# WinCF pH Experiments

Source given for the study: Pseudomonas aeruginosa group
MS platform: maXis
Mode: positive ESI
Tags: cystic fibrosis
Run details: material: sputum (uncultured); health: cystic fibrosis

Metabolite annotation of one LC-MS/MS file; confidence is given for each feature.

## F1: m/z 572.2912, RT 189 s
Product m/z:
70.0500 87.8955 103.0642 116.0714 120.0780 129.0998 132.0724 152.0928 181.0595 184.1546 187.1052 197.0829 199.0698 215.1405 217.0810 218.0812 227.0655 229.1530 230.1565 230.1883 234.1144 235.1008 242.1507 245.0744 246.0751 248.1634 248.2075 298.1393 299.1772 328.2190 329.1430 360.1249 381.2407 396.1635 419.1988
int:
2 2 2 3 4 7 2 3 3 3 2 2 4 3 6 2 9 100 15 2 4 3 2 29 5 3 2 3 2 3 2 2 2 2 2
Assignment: C25H42N5O10+; most likely C25H41N5O10 as [M+H]+. No structure assigned. (p = 0.94).
Annotated peaks: 227.0655 = C9H11N2O5+ | 217.0810 = C8H13N2O5+

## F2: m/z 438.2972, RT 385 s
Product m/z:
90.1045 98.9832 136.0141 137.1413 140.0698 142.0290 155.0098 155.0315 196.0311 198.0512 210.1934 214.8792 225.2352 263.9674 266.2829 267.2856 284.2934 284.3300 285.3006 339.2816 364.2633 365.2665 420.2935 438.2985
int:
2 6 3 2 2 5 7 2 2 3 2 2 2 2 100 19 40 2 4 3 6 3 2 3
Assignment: [M+H]+ of C21H44NO6P. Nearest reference: LPE O-16:1; the fit is partial.
Annotated peaks: 438.2985 = C21H45NO6P+ (precursor) | 284.2934 = C18H38NO+ | 266.2829 = C18H36N+ | 198.0512 = C5H13NO5P+ | 155.0098 = C3H8O5P+ | 98.9832 = H4O4P+

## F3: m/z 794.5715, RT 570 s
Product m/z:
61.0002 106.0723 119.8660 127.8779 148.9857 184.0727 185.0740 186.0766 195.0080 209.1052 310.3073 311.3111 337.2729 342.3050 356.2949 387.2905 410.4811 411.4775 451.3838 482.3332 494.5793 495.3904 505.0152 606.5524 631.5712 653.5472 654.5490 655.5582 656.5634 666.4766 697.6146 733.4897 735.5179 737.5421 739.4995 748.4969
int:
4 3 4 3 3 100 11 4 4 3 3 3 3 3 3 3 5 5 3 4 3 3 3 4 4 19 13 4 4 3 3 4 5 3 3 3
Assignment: The ion is C45H81NO8P+. (p = 0.94).
Annotated peaks: 656.5634 = C42H74NO4+ | 184.0727 = C5H15NO4P+

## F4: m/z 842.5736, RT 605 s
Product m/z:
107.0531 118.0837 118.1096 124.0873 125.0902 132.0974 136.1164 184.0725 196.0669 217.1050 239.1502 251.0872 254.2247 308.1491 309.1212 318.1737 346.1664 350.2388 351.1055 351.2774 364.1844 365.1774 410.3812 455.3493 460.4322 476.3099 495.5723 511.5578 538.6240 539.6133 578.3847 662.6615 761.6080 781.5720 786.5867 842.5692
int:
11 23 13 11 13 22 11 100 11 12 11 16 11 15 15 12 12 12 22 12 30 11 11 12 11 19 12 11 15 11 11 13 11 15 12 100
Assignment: Precursor ion composition C49H81NO8P+; no structure assigned.
Annotated peaks: 842.5692 = C49H81NO8P+ (precursor) | 781.5720 = C48H80NO5P+• | 365.1774 = C26H23NO+• | 351.2774 = C21H37NO3+• | 346.1664 = C19H24NO5+ | 308.1491 = C16H22NO5+ | 184.0725 = C5H15NO4P+
